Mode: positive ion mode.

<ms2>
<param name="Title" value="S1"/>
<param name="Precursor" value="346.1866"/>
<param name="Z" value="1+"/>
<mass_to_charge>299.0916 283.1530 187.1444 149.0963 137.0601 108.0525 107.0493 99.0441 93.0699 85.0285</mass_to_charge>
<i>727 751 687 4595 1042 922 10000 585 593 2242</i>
<ann>"" "" "" "C10H13O+" "C8H9O2+" "" "C7H7O+" "C5H7O2+" "C7H9+" "C4H5O2+"</ann>
</ms2>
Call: Composition C16H28NO7+; not identified further. Retention 153 s.

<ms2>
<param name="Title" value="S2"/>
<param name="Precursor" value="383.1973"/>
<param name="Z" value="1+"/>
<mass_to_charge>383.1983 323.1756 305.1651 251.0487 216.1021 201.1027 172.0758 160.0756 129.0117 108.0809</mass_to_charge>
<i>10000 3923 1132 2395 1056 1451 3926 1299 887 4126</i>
<ann>"C22H27N2O4+ (precursor)" "C20H23N2O2+ (loss of C2H4O2)" "C20H21N2O+ (loss of C2H6O3)" "" "C13H14NO2+" "C12H13N2O+" "C11H10NO+" "C10H10NO+" "" "C7H10N+"</ann>
</ms2>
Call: Likely formula C22H26N2O4 ([M+H]+, ion C22H27N2O4+). Retention 155 s.

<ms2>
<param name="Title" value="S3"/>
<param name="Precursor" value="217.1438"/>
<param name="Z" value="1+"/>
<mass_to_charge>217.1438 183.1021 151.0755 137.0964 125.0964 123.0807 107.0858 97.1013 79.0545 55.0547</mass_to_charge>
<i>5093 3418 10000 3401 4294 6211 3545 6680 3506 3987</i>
<ann>"C11H21O4+ (precursor)" "C10H15O3+ (loss of CH6O)" "C9H11O2+ (loss of C2H10O2)" "C9H13O+ (loss of C2H8O3)" "C8H13O+ (loss of C3H8O3)" "C8H11O+ (loss of C3H10O3)" "C8H11+" "C7H13+" "C6H7+" "C4H7+"</ann>
</ms2>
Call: Composition C11H21O4+; not identified further. Retention 160 s.

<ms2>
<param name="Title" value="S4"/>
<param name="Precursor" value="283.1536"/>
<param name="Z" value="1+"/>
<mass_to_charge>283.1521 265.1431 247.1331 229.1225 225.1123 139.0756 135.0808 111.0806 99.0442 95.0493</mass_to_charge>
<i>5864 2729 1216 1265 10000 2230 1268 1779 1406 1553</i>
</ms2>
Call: No confident match or formula. Retention 162 s.

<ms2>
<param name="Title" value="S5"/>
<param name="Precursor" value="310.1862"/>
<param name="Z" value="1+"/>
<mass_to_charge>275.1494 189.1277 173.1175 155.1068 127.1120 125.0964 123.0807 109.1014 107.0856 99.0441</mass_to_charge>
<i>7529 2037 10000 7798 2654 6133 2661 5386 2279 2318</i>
<ann>"C13H23O6+ (loss of H2O + NH3)" "" "C9H17O3+" "C9H15O2+" "C8H15O+" "C8H13O+" "C8H11O+" "C8H13+" "C8H11+" "C5H7O2+"</ann>
</ms2>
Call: Likely formula C13H24O7 ([M+NH4]+, ion C13H28NO7+). Retention 166 s.

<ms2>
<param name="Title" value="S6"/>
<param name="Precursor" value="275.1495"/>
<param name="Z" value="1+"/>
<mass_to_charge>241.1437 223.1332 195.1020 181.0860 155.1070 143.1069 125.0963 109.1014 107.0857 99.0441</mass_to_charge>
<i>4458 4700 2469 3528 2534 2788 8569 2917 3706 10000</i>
<ann>"" "" "C11H15O3+ (loss of C2H8O3)" "C10H13O3+ (loss of C3H10O3)" "C9H15O2+" "C8H15O2+" "C8H13O+" "C8H13+" "C8H11+" "C5H7O2+"</ann>
</ms2>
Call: Composition C13H23O6+; not identified further. Co-elutes with S5, which gives this ion as a fragment: possibly formed in the source. Retention 166 s.

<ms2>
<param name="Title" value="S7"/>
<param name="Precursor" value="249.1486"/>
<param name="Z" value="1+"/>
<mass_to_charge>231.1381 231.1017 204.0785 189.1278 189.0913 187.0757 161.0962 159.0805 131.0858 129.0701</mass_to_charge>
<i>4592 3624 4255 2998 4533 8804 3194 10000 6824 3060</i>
<ann>"C15H19O2+ (loss of H2O)" "" "" "C13H17O+ (loss of C2H4O2)" "C12H13O2+ (loss of C3H8O)" "C12H11O2+ (loss of C3H10O)" "C11H13O+ (loss of C4H8O2)" "C11H11O+ (loss of C4H10O2)" "C10H11+" "C10H9+"</ann>
</ms2>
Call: Composition C15H21O3+; not identified further. Retention 170 s.

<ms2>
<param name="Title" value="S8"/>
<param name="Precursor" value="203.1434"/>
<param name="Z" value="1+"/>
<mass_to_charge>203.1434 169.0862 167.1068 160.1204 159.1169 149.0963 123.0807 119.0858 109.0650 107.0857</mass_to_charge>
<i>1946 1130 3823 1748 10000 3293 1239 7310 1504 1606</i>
<ann>"C14H19O+ (precursor)" "" "" "" "C12H15+ (loss of C2H4O)" "C10H13O+ (loss of C4H6)" "C8H11O+ (loss of C6H8)" "C9H11+ (loss of C5H8O)" "C7H9O+ (loss of C7H10)" "C8H11+ (loss of C6H8O)"</ann>
</ms2>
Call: Composition C14H19O+; not identified further. Retention 171 s.

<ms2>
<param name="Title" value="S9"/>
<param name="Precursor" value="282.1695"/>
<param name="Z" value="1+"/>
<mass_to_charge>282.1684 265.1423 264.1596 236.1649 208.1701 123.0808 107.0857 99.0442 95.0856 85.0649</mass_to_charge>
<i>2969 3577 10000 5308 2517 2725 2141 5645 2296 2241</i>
<ann>"C15H24NO4+ (precursor)" "" "C15H22NO3+ (loss of H2O)" "C14H22NO2+ (loss of CH2O2)" "C13H22NO+ (loss of C2H2O3)" "C8H11O+" "C8H11+" "C5H7O2+" "C7H11+" "C5H9O+"</ann>
</ms2>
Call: Composition C15H24NO4+; not identified further. Retention 173 s.

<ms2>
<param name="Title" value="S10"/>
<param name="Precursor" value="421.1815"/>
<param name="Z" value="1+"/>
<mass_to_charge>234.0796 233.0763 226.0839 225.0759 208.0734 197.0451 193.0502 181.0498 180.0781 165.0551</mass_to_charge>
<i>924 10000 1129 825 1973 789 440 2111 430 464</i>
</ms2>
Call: No annotation. Retention 186 s.

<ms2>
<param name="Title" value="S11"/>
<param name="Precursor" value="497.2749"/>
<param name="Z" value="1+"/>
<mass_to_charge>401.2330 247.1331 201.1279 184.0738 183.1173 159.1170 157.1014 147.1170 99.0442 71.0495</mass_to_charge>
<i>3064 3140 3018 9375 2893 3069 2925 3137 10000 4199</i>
<ann>"C24H33O5+ (loss of C2H8O4)" "C15H19O3+" "C14H17O+" "C9H12O4+•" "C14H15+" "C12H15+" "C12H13+" "C11H15+" "C5H7O2+" "C4H7O+"</ann>
</ms2>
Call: Formula only (level 4): ion C26H41O9+; adduct uncertain. Retention 200 s.

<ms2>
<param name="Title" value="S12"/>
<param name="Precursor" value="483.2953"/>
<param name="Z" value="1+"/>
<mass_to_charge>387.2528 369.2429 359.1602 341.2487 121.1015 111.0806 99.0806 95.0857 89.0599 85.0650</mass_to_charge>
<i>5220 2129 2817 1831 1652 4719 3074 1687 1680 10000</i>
<ann>"C24H35O4+ (loss of C2H8O4)" "C24H33O3+" "" "C23H33O2+" "C9H13+" "C7H11O+" "C6H11O+" "C7H11+" "C4H9O2+" "C5H9O+"</ann>
</ms2>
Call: Composition C26H43O8+; not identified further. Retention 201 s.

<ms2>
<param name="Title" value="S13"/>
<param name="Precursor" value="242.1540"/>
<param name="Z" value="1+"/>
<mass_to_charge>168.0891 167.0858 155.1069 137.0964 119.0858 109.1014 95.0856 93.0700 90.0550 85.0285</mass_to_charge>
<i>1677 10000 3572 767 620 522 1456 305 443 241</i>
<ann>"" "C13H11+ (loss of C3H9NO)" "" "C9H13O+" "C9H11+" "C8H13+" "C7H11+" "" "" ""</ann>
</ms2>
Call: Composition C16H20NO+; not identified further. Class: Benzene and substituted derivatives. Retention 203 s.

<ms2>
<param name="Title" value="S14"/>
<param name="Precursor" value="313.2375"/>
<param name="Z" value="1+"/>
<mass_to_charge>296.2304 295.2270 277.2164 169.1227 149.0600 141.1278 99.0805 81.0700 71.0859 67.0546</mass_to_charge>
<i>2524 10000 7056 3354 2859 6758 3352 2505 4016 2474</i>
<ann>"" "C18H31O3+ (loss of H2O)" "C18H29O2+ (loss of 2 H2O)" "C10H17O2+" "" "" "C6H11O+" "C6H9+" "C5H11+" "C5H7+"</ann>
</ms2>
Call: Level 3: related to FA 18:2;O, with +O (+15.9949 Da). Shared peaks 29, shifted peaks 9. That gives C18H32O4 ([M+H]+). The link is tentative. Retention 253 s.

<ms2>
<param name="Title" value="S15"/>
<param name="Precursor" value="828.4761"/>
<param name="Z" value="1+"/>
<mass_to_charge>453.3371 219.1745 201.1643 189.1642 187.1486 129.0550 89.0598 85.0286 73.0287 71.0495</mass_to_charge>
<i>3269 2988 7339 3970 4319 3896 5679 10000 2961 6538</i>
<ann>"C30H45O3+" "C15H23O+" "C15H21+" "C14H21+" "C14H19+" "C6H9O3+" "C4H9O2+" "C4H5O2+" "C3H5O2+" "C4H7O+"</ann>
</ms2>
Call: Likely formula C42H66O15 ([M+NH4]+, ion C42H70NO15+). Retention 256 s.

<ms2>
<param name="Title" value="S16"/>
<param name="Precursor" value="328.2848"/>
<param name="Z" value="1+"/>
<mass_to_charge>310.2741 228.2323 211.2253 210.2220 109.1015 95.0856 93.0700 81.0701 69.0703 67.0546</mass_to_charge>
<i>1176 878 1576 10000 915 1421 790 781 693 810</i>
<ann>"C19H36NO2+ (loss of H2O)" "C14H30NO+" "" "C14H28N+" "C8H13+" "C7H11+" "C7H9+" "C6H9+" "C5H9+" "C5H7+"</ann>
</ms2>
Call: Composition C19H38NO3+; not identified further. Retention 256 s.

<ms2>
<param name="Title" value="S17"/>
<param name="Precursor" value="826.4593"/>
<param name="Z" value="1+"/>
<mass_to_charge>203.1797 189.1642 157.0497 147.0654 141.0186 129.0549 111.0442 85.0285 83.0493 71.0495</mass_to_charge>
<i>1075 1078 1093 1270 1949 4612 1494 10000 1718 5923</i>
<ann>"C15H23+" "C14H21+" "C7H9O4+" "C6H11O4+" "C6H5O4+" "C6H9O3+" "C6H7O2+" "C4H5O2+" "C5H7O+" "C4H7O+"</ann>
</ms2>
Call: Likely formula C42H64O15 ([M+NH4]+, ion C42H68NO15+). Retention 266 s.

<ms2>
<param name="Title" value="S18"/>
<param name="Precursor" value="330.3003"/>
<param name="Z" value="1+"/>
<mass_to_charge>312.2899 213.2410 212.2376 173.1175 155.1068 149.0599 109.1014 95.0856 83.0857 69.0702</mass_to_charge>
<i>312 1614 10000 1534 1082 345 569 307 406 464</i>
<ann>"" "" "C14H30N+" "C9H17O3+" "C9H15O2+" "" "C8H13+" "" "C6H11+" "C5H9+"</ann>
</ms2>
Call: Likely formula C19H39NO3 ([M+H]+, ion C19H40NO3+). Retention 270 s.

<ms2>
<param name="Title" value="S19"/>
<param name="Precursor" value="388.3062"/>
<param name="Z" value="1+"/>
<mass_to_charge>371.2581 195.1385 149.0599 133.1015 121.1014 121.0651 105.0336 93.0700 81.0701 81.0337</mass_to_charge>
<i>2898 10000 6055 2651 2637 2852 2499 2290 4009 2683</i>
<ann>"" "C12H19O2+" "C9H9O2+" "C10H13+" "C9H13+" "C8H9O+" "C7H5O+" "C7H9+" "C6H9+" "C5H5O+"</ann>
</ms2>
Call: Likely formula C21H38O5 ([M+NH4]+, ion C21H42NO5+). Class: Fatty Acyls. Retention 273 s.

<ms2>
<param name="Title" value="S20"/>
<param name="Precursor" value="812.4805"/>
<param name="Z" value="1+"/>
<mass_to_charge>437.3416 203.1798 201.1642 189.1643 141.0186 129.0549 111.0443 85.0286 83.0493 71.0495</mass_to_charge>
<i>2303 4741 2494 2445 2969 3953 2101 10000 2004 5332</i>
<ann>"C30H45O2+" "C15H23+" "C15H21+" "C14H21+" "C6H5O4+" "C6H9O3+" "C6H7O2+" "C4H5O2+" "C5H7O+" "C4H7O+"</ann>
</ms2>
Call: Likely formula C42H66O14 ([M+NH4]+, ion C42H70NO14+). Class: Prenol lipids. Retention 281 s.

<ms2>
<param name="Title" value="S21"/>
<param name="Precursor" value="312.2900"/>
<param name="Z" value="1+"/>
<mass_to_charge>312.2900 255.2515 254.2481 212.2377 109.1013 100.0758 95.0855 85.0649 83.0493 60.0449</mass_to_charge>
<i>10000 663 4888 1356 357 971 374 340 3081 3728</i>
<ann>"C19H38NO2+ (precursor)" "" "C16H32NO+ (loss of C3H6O)" "C14H30N+" "C8H13+" "C5H10NO+" "C7H11+" "C5H9O+" "C5H7O+" "C2H6NO+"</ann>
</ms2>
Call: Ion formula probably C19H38NO2+. Retention 287 s.

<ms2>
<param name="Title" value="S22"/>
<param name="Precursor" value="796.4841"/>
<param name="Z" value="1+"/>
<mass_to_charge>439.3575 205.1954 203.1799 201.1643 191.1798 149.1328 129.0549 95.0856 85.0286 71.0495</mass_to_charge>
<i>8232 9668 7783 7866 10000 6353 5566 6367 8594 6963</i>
<ann>"C30H47O2+" "C15H25+" "C15H23+" "C15H21+" "C14H23+" "C11H17+" "C6H9O3+" "C7H11+" "C4H5O2+" ""</ann>
</ms2>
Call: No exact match. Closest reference: Zingibroside R1, CC1(C)CCC2(C(=O)O)CCC3(C)C(=CCC4C5(C)CCC(OC6OC(C(=O)O)C(O)C(O)C6OC6OC(CO)C(O)C(O)C6O)C(C)(C)C5CCC43C)C2C1 ([M+NH4]+ 812.4791), shifted by -15.9949 (-O). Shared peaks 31, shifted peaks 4. That gives C42H66O13 ([M+NH4]+). The formula is firmer than the structure. Retention 290 s.

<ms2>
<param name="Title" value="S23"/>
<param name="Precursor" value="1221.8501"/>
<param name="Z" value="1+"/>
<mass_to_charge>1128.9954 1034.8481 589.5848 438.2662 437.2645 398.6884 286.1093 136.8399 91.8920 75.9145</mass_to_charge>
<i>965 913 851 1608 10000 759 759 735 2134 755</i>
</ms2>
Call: Unassigned. Retention 299 s.

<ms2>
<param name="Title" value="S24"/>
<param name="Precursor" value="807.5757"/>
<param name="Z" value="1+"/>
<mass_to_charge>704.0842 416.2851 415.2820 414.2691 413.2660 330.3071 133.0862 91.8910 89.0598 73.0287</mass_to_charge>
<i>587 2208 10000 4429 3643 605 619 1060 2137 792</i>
<ann>"" "" "C24H40NaO4+" "" "C24H38NaO4+" "" "" "" "" "C3H5O2+"</ann>
</ms2>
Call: Composition C48H80NaO8+; not identified further. Class: Steroids and steroid derivatives. Retention 301 s.

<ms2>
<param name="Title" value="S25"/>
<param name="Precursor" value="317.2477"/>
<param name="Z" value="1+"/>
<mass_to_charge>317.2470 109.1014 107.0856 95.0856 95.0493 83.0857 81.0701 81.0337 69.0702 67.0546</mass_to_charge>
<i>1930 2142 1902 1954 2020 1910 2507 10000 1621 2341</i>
<ann>"C21H33O2+ (precursor)" "C8H13+" "C8H11+" "C7H11+" "C6H7O+" "C6H11+" "C6H9+" "C5H5O+" "C5H9+" "C5H7+"</ann>
</ms2>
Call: Composition C21H33O2+; not identified further. Retention 313 s.

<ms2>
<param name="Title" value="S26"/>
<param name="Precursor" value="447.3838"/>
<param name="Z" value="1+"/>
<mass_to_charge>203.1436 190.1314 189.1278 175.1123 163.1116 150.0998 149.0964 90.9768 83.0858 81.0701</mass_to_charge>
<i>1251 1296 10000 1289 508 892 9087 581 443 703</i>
<ann>"C14H19O+" "" "C13H17O+" "C12H15O+" "C11H15O+" "" "C10H13O+" "" "C6H11+" "C6H9+"</ann>
</ms2>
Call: Composition C29H51O3+; not identified further. Class: Prenol lipids. Retention 320 s.

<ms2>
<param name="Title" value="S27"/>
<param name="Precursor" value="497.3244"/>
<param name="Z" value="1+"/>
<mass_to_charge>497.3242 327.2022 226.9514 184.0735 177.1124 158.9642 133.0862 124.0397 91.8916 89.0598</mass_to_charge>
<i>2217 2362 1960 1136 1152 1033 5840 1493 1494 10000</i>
<ann>"C29H46NaO5+ (precursor)" "" "" "C9H12O4+•" "" "" "" "" "" ""</ann>
</ms2>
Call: Composition C29H46NaO5+; not identified further. Another ion of the same compound would help confirm this. Retention 337 s.

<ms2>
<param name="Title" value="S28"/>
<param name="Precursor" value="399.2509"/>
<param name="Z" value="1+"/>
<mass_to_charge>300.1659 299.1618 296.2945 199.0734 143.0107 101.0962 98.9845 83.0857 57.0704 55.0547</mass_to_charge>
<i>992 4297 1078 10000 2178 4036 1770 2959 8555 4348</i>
<ann>"" "C12H28O6P+" "" "C6H16O5P+" "C2H8O5P+" "C6H13O+" "H4O4P+" "C6H11+" "C4H9+" "C4H7+"</ann>
</ms2>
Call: Composition C18H40O7P+; not identified further. Class: Organic phosphoric acids and derivatives. Retention 338 s.

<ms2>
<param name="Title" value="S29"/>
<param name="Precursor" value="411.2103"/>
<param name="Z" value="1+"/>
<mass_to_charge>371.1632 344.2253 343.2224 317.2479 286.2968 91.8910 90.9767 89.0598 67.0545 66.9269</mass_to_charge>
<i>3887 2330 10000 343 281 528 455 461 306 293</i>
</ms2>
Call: No confident match or formula. Retention 343 s.

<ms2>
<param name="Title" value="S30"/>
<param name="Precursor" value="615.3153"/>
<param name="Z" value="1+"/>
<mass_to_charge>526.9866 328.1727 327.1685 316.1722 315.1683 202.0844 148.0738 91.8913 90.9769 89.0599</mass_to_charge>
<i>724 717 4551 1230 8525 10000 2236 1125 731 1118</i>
<ann>"" "" "C17H24N2NaO3+" "" "C16H24N2NaO3+" "C10H13NNaO2+" "C7H11NNaO+" "" "" ""</ann>
</ms2>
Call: Likely formula C33H44N4O6 ([M+Na]+, ion C33H44N4NaO6+). Class: Tetrapyrroles and derivatives. Retention 345 s.
Candidates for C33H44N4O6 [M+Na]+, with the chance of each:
- C=CC1=C(C)C(Cc2[nH]c(CC3=C(CCC(=O)O)C(C)C(=CC4NC(=O)C(C)C4CC)N3)c(CCC(=O)O)c2C)NC1=O (0.14)
- something else (0.86)

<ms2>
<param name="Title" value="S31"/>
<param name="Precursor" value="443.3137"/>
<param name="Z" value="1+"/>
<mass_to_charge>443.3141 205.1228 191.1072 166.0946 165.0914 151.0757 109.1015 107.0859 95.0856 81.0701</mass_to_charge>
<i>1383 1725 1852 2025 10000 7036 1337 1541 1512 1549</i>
<ann>"C28H43O4+ (precursor)" "C13H17O2+" "C12H15O2+" "" "C10H13O2+" "C9H11O2+" "C8H13+" "C8H11+" "C7H11+" "C6H9+"</ann>
</ms2>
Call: Composition C28H43O4+; not identified further. Class: Prenol lipids. Retention 348 s.

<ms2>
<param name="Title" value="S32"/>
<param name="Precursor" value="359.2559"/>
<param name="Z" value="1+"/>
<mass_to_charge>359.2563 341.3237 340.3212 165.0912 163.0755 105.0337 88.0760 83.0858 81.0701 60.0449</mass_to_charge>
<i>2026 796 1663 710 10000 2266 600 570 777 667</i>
<ann>"C21H36NaO3+ (precursor)" "" "" "C10H13O2+" "C10H11O2+" "C7H5O+" "" "C6H11+" "C6H9+" ""</ann>
</ms2>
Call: Composition C21H36NaO3+; not identified further. Another ion of the same compound would help confirm this. Retention 364 s.

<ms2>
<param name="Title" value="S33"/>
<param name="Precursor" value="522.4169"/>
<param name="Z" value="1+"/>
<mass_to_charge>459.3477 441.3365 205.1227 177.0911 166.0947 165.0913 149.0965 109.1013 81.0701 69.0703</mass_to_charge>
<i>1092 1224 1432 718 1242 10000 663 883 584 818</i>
<ann>"C29H47O4+ (loss of C2H9NO)" "C29H45O3+ (loss of C2H11NO2)" "C13H17O2+" "C11H13O2+" "" "C10H13O2+" "C10H13O+" "C8H13+" "C6H9+" "C5H9+"</ann>
</ms2>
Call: Likely formula C31H52O5 ([M+NH4]+, ion C31H56NO5+). Class: Prenol lipids. Retention 400 s.

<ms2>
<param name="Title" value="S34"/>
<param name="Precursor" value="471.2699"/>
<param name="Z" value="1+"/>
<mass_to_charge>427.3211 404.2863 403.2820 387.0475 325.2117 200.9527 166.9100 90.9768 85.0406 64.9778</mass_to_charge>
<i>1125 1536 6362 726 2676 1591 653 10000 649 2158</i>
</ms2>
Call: Unassigned. Retention 403 s.

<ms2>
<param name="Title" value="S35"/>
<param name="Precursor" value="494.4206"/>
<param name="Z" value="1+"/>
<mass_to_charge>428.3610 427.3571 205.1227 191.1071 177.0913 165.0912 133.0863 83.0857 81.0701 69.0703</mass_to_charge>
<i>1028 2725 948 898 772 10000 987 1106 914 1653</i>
<ann>"" "C29H47O2+ (loss of CH9NO2)" "C13H17O2+" "C12H15O2+" "C11H13O2+" "C10H13O2+" "" "C6H11+" "C6H9+" "C5H9+"</ann>
</ms2>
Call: Likely formula C30H52O4 ([M+NH4]+, ion C30H56NO4+). Class: Prenol lipids. Retention 409 s.

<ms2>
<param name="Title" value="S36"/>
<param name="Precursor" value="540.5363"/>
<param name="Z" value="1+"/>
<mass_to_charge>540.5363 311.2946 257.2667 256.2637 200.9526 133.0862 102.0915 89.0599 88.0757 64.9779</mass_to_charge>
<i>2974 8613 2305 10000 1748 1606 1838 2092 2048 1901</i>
<ann>"C34H70NO3+ (precursor)" "C20H39O2+" "" "C16H34NO+" "" "" "C5H12NO+" "" "C4H10NO+" ""</ann>
</ms2>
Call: Composition C34H70NO3+; not identified further. Class: Fatty Acyls. Retention 415 s.

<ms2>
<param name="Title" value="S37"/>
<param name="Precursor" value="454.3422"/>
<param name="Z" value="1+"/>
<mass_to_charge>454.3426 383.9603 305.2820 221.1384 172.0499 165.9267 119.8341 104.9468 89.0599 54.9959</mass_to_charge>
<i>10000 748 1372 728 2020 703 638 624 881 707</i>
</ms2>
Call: Unassigned. Retention 429 s.

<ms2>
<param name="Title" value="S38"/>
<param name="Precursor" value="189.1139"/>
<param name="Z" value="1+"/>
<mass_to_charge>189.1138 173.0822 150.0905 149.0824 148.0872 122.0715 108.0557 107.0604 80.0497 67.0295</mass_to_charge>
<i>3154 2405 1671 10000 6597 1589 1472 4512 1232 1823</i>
<ann>"C10H13N4+ (precursor)" "C9H9N4+ (loss of CH4)" "C7H10N4+•" "C7H9N4+ (loss of C3H4)" "C8H10N3+ (loss of C2H3N)" "C6H8N3+ (loss of C4H5N)" "C5H6N3+ (loss of C5H7N)" "C6H7N2+ (loss of C4H6N2)" "C5H6N+" "C3H3N2+"</ann>
</ms2>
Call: Ion formula probably C10H13N4+. Retention 438 s.

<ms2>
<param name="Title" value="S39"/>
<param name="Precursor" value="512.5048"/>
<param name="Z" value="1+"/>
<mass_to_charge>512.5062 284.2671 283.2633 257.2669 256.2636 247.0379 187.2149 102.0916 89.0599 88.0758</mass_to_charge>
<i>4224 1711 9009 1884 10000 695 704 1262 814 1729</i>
<ann>"C32H66NO3+ (precursor)" "" "C18H35O2+" "" "C16H34NO+" "" "" "C5H12NO+" "" "C4H10NO+"</ann>
</ms2>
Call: Composition C32H66NO3+; not identified further. Retention 447 s.

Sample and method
Sample origin: Homo sapiens
Instrument: Q Exactive
Study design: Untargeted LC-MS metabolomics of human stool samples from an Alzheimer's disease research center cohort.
This injection: material: stool
Title: U19 Stanford ADRC Samples
Tags: metabolomics, stool samples
Repository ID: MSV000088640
